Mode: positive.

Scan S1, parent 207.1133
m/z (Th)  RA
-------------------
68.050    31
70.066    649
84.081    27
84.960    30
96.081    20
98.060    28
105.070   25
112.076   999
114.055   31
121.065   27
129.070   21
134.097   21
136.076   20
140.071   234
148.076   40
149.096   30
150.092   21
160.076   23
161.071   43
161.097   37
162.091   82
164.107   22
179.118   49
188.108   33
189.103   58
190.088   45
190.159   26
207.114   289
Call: Main product ions: 189.103 C11H13N2O+, 179.118 C10H15N2O+, 162.091 C10H12NO+, 140.071 C7H10NO2+, 112.076 C6H10NO+, 70.066 C4H8N+. Likely formula C11H14N2O2 ([M+H]+, ion C11H15N2O2+). (p = 0.97). tR 2.9 min.

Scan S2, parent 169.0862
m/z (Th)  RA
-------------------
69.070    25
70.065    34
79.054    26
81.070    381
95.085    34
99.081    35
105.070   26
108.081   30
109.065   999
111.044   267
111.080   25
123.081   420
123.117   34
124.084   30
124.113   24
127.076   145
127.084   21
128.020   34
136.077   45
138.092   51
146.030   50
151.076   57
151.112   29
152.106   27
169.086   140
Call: Fragment formulas: 123.081 C8H11O+, 109.065 C7H9O+, 81.070 C6H9+. Composition C9H13O3+; not identified further. (p = 1.00). tR 2.9 min.

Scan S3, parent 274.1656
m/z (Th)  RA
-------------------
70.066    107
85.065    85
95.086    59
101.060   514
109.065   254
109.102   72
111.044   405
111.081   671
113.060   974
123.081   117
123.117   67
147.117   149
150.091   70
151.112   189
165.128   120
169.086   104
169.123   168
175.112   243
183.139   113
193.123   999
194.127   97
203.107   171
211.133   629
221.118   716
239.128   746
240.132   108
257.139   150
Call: Assigned ions: 239.128 C13H19O4+, 221.118 C13H17O3+, 211.133 C12H19O3+, 193.123 C12H17O2+, 113.060 C6H9O2+, 111.081 C7H11O+. Composition C13H24NO5+; not identified further. (p = 1.00). tR 2.9 min.

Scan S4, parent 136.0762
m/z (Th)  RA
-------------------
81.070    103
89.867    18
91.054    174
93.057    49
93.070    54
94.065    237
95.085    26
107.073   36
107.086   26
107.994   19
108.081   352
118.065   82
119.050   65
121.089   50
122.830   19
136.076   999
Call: Peaks explained: 108.081 C7H10N+, 94.065 C6H8N+, 91.054 C7H7+. Composition C8H10NO+; not identified further. (p = 1.00). tR 2.9 min.

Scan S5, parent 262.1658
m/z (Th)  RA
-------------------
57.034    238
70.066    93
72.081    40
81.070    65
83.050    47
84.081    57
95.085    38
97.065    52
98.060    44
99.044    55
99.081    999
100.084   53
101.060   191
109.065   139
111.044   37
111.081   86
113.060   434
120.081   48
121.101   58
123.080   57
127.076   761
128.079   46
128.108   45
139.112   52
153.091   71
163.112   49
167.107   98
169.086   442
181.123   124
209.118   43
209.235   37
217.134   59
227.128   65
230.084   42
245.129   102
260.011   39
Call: Peaks explained: 169.086 C9H13O3+, 127.076 C7H11O2+, 113.060 C6H9O2+, 101.060 C5H9O2+, 99.081 C6H11O+, 57.034 C3H5O+. Likely formula C12H20O5 ([M+NH4]+, ion C12H24NO5+). (p = 0.96). tR 2.9 min.

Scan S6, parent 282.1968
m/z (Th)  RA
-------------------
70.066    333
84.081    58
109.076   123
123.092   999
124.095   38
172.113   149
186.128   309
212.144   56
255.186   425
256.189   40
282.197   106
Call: Fragment formulas: 255.186 C17H23N2+, 186.128 C13H16N+, 172.113 C12H14N+, 123.092 C7H11N2+, 109.076 C6H9N2+, 70.066 C4H8N+. Composition C18H24N3+; not identified further. (p = 0.96). tR 2.9 min.

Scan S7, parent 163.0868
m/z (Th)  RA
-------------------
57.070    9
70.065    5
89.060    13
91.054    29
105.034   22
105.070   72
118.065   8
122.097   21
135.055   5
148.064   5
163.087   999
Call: Likely formula C9H10N2O ([M+H]+, ion C9H11N2O+). (p = 0.90). tR 2.9 min.

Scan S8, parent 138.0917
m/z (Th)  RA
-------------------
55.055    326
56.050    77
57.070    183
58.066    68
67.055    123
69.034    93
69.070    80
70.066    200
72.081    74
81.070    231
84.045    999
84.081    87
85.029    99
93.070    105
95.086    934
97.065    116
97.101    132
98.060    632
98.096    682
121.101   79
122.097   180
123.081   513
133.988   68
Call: Assigned ions: 98.060 C5H8NO+, 95.086 C7H11+, 84.045 C4H6NO+. Composition C8H12NO+; not identified further. (p = 0.98). tR 3.0 min.

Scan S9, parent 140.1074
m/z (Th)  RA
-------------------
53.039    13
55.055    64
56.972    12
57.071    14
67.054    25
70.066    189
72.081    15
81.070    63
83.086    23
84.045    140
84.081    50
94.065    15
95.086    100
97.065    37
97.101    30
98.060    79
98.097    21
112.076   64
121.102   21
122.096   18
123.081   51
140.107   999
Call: Assigned ions: 95.086 C7H11+, 84.045 C4H6NO+, 70.066 C4H8N+. Composition C8H14NO+; not identified further. (p = 1.00). tR 2.9 min.

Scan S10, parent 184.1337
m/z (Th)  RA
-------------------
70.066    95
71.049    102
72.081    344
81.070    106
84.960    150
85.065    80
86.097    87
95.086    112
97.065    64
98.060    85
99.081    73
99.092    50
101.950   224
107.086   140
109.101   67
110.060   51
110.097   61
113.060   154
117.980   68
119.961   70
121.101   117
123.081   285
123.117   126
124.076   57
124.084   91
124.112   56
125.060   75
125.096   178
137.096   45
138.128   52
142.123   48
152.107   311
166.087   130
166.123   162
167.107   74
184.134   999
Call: Assigned ions: 152.107 C9H14NO+, 123.081 C8H11O+, 72.081 C4H10N+. Composition C10H18NO2+; not identified further. (p = 1.00). tR 2.9 min.

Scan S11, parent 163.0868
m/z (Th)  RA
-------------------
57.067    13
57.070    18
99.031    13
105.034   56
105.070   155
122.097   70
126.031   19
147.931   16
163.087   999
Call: Fragments: 105.070 C8H9+, 105.034 C7H5O+. Composition C9H11N2O+; not identified further. (p = 0.96). tR 2.9 min.

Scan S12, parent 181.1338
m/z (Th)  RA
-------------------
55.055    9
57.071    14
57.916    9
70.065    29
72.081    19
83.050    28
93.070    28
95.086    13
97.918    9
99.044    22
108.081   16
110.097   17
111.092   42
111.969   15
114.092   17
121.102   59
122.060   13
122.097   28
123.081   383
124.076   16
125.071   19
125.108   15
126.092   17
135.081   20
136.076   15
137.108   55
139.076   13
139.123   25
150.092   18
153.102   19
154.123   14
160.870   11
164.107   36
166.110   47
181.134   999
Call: Composition C10H17N2O+; not identified further. (p = 0.98). tR 2.9 min.

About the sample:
Organism: Homo sapiens
Instrument: Q Exactive
Preparation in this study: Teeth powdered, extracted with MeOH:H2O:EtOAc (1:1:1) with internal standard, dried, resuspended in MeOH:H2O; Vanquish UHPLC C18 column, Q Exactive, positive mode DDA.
Material: tooth crown (enamel and dentin)
Treatment: hydrogen peroxide bleaching
Method: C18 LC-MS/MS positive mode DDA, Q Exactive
Data set: phase 3 300 human teeth samples
Accession: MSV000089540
